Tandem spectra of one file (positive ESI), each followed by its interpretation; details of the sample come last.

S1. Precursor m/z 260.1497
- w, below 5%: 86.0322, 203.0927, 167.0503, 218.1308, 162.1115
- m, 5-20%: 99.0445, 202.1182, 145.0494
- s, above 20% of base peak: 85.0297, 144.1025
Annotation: Lipid: CAR 5:1;O (C12H21NO5, [M+H]+). tR 26 s.
Peaks: 145.0494 C6H9O4+ | 144.1025 C7H14NO2+ | 99.0445 C5H7O2+ | 85.0297 C4H5O2+

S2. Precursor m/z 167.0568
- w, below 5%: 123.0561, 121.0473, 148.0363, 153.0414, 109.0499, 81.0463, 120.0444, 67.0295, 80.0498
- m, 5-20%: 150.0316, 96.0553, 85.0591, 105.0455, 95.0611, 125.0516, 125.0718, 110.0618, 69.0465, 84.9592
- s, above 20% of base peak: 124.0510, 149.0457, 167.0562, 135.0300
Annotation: C6H7N4O2+; most likely C6H6N4O2 as [M+H]+. No structure assigned. tR 27 s.
Chance of each structure for C6H6N4O2 [M+H]+: 7-methylxanthine, Cn1cnc2nc(O)nc(O)c21, p=12% | Cn1c(O)nc(O)c2ncnc1-2 (in silico), p=5% | other, p=83%
Peaks: 167.0562 C6H7N4O2+ (precursor) | 153.0414 C5H5N4O2+ (CH2 lost) | 149.0457 C6H5N4O+ (H2O lost) | 135.0300 C5H3N4O+ (CH4O lost) | 124.0510 C5H6N3O+ (HNCO lost) | 96.0553 C4H6N3+ (C2HNO2 lost) | 95.0611 C5H7N2+ (CN2O2 lost)

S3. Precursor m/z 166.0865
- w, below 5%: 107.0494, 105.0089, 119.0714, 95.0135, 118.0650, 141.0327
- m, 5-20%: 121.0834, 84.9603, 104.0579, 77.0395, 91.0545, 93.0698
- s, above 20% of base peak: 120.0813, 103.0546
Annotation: Phenylalanine, NC(Cc1ccccc1)C(=O)O; C9H11NO2, [M+H]+. No standard was run. Likely class: Carboxylic acids and derivatives. tR 35 s.
Chance of each structure for C9H11NO2 [M+H]+: Phenylalanine, NC(Cc1ccccc1)C(=O)O, p=91% | other, p=9%
Peaks: 120.0813 C8H10N+ phenylalanine immonium | 107.0494 C7H7O+ (C2H5NO lost) | 103.0546 C8H7+ (CH5NO2 lost) | 93.0698 C7H9+ (C2H3NO2 lost) | 91.0545 C7H7+ benzyl/tropylium | 77.0395 C6H5+ phenyl

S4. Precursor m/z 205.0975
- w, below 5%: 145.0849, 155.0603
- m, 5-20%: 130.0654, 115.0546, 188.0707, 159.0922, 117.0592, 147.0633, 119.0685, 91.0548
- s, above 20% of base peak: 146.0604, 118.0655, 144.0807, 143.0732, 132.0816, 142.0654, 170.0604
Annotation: Putatively Tryptophan (C11H12N2O2, [M+H]+): NC(Cc1c[nH]c2ccccc12)C(=O)O. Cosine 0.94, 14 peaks. tR 58 s.
Peaks: 188.0707 C11H10NO2+ (NH3 lost) | 170.0604 C11H8NO+ (H2O + NH3 lost) | 159.0922 C10H11N2+ tryptophan immonium | 146.0604 C9H8NO+ (C2H5NO lost) | 144.0807 C10H10N+ (CH3NO2 lost) | 143.0732 C10H9N+• | 142.0654 C10H8N+ (CH5NO2 lost) | 132.0816 C9H10N+ (C2H3NO2 lost) | 130.0654 C9H8N+ indolylmethyl (quinolinium) | 118.0655 C8H8N+ (C3H5NO2 lost) | 115.0546 C9H7+ (C2H6N2O2 lost) | 91.0548 C7H7+

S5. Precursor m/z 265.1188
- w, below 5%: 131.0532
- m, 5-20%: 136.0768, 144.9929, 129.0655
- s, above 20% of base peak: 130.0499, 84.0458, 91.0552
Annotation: C13H16N2O4, seen as [M+H]+. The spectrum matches Phenylacetylglutamine, NC(=O)CCC(NC(=O)Cc1ccccc1)C(=O)O (MSI level 2). Compound class: Organic acids and derivatives > Carboxylic acids and derivatives. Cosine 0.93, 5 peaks. tR 120 s.
Peaks: 136.0768 C8H10NO+ | 130.0499 C5H8NO3+ | 129.0655 C5H9N2O2+ | 91.0552 C7H7+ benzyl/tropylium

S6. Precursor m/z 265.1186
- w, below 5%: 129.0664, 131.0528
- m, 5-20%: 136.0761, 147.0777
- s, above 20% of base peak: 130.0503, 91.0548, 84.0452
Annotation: [M+H]+, C13H16N2O4, NC(=O)CCC(NC(=O)Cc1ccccc1)C(=O)O, Phenylacetylglutamine [level 2]. Belongs to Carboxylic acids and derivatives. tR 122 s.
Peaks: 147.0777 C5H11N2O3+ | 136.0761 C8H10NO+ | 130.0503 C5H8NO3+ | 129.0664 C5H9N2O2+ | 91.0548 C7H7+ benzyl/tropylium | 84.0452 C4H6NO+

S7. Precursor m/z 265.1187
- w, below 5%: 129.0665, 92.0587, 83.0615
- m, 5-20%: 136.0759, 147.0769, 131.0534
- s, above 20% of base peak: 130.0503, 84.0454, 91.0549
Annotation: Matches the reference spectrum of Phenylacetylglutamine. Formula C13H16N2O4, ion [M+H]+, structure C(CC(NC(=O)Cc1ccccc1)C(=O)O)C(N)=O. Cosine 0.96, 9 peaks. tR 123 s.
Peaks: 147.0769 C5H11N2O3+ | 136.0759 C8H10NO+ | 130.0503 C5H8NO3+ | 129.0665 C5H9N2O2+ | 91.0549 C7H7+ benzyl/tropylium | 84.0454 C4H6NO+ | 83.0615 C4H7N2+

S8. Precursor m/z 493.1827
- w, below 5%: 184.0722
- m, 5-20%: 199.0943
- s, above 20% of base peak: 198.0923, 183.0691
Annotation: Not annotated. tR 128 s.

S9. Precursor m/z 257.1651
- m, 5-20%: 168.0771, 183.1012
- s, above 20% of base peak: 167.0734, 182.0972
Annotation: C16H21N2O+; most likely C16H20N2O as [M+H]+. No structure assigned. tR 137 s.
Chance of each structure for C16H20N2O [M+H]+: N-methyl-2-(1-phenyl-1-pyridin-2-ylethoxy)ethanamine, CNCCOC(C)(c1ccccc1)c1ccccn1, p=24% | other, p=76%
Peaks: 182.0972 C13H12N+ (C3H9NO lost) | 167.0734 C12H9N+•

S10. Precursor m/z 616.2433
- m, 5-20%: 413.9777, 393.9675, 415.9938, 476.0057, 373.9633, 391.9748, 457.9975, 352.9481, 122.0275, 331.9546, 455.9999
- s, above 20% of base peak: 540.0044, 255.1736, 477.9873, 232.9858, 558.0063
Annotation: No confident match or formula. tR 142 s.

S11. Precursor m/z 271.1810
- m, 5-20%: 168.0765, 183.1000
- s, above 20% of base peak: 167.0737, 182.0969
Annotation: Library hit: Doxylamine; C17H22N2O; [M+H]+; CN(C)CCOC(C)(c1ccccc1)c1ccccn1. (Benzenoids > Benzene and substituted derivatives). tR 150 s.
Peaks: 182.0969 C13H12N+ (C4H11NO lost) | 167.0737 C12H9N+•

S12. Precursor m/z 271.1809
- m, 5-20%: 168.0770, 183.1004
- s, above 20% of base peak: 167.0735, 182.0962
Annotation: No confident match or formula. tR 151 s.

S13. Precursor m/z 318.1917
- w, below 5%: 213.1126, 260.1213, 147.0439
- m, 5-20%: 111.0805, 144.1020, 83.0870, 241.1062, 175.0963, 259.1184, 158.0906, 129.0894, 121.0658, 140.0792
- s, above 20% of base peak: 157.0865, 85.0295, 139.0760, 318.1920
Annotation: [M+H]+ of CAR 8:1;O2, C15H27NO6 (rule-based lipid annotation). tR 156 s.
Peaks: 318.1920 C15H28NO6+ (precursor) | 259.1184 C12H19O6+ (C3H9N lost) | 213.1126 C11H17O4+ | 175.0963 C8H15O4+ | 157.0865 C8H13O3+ | 144.1020 C7H14NO2+ | 139.0760 C8H11O2+ | 121.0658 C8H9O+ | 111.0805 C7H11O+ | 85.0295 C4H5O2+

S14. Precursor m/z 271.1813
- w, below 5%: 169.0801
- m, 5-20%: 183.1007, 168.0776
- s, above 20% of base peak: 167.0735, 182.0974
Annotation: Doxylamine, CN(C)CCOC(C)(c1ccccc1)c1ccccn1; C17H22N2O, [M+H]+. No standard was run. Likely class: Benzene and substituted derivatives. tR 181 s.
Chance of each structure for C17H22N2O [M+H]+: Doxylamine, CN(C)CCOC(C)(c1ccccc1)c1ccccn1, p=91% | other, p=9%
Peaks: 182.0974 C13H12N+ (C4H11NO lost) | 167.0735 C12H9N+•

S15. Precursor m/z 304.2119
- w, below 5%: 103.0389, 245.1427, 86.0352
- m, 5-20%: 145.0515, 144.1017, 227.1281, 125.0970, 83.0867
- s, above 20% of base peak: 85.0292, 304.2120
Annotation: Fragments are those of a acylcarnitine. Mass fits CAR 8:0;O, C15H29NO5, as [M+H]+. tR 194 s.
Peaks: 304.2120 C15H30NO5+ (precursor) | 227.1281 C12H19O4+ (C3H11NO lost) | 144.1017 C7H14NO2+ | 125.0970 C8H13O+ | 103.0389 C4H7O3+ | 85.0292 C4H5O2+ | 83.0867 C6H11+

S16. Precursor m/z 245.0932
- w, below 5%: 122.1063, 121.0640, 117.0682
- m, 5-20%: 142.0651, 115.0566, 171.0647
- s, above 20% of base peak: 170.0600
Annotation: C13H13N2O3+; most likely C13H12N2O3 as [M+H]+. No structure assigned. Likely class: Carboxylic acids and derivatives. tR 207 s.
Chance of each structure for C13H12N2O3 [M+H]+: Indolyl-3-acryloylglycine, O=C(O)CNC(=O)C=Cc1c[nH]c2ccccc12, p=30% | 2-[3-(1H-indol-2-yl)prop-2-enoylamino]acetic acid, O=C(O)CNC(=O)C=Cc1cc2ccccc2[nH]1, p=18% | other, p=52%
Peaks: 170.0600 C11H8NO+ (C2H5NO2 lost) | 142.0651 C10H8N+

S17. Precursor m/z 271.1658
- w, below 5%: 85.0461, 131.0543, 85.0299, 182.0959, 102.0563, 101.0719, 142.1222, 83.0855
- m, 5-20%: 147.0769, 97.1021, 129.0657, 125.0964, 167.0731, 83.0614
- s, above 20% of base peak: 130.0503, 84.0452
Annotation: C13H23N2O4+; most likely C13H22N2O4 as [M+H]+. No structure assigned. tR 213 s.
Peaks: 147.0769 C5H11N2O3+ | 130.0503 C5H8NO3+ | 129.0657 C5H9N2O2+ | 125.0964 C8H13O+ | 97.1021 C7H13+ | 84.0452 C4H6NO+ | 83.0614 C4H7N2+

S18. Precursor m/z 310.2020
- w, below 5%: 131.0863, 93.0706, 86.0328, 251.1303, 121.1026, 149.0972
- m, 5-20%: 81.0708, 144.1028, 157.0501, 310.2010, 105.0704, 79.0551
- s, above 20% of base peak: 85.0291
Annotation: acylcarnitine; CAR 10:3; C17H27NO4; [M+H]+. tR 240 s.
Peaks: 310.2010 C17H28NO4+ (precursor) | 157.0501 C7H9O4+ | 144.1028 C7H14NO2+ | 131.0863 C10H11+ | 105.0704 C8H9+ | 93.0706 C7H9+ | 85.0291 C4H5O2+ | 81.0708 C6H9+ | 79.0551 C6H7+

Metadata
Organism or sample type: Homo sapiens
Mass spectrometer: maXis
Preparation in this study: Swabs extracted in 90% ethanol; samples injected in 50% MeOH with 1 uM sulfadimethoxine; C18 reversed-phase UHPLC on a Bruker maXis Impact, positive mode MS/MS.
Treatment: after probiotic supplement
Clinical group: pregnant
Material: urine
Method: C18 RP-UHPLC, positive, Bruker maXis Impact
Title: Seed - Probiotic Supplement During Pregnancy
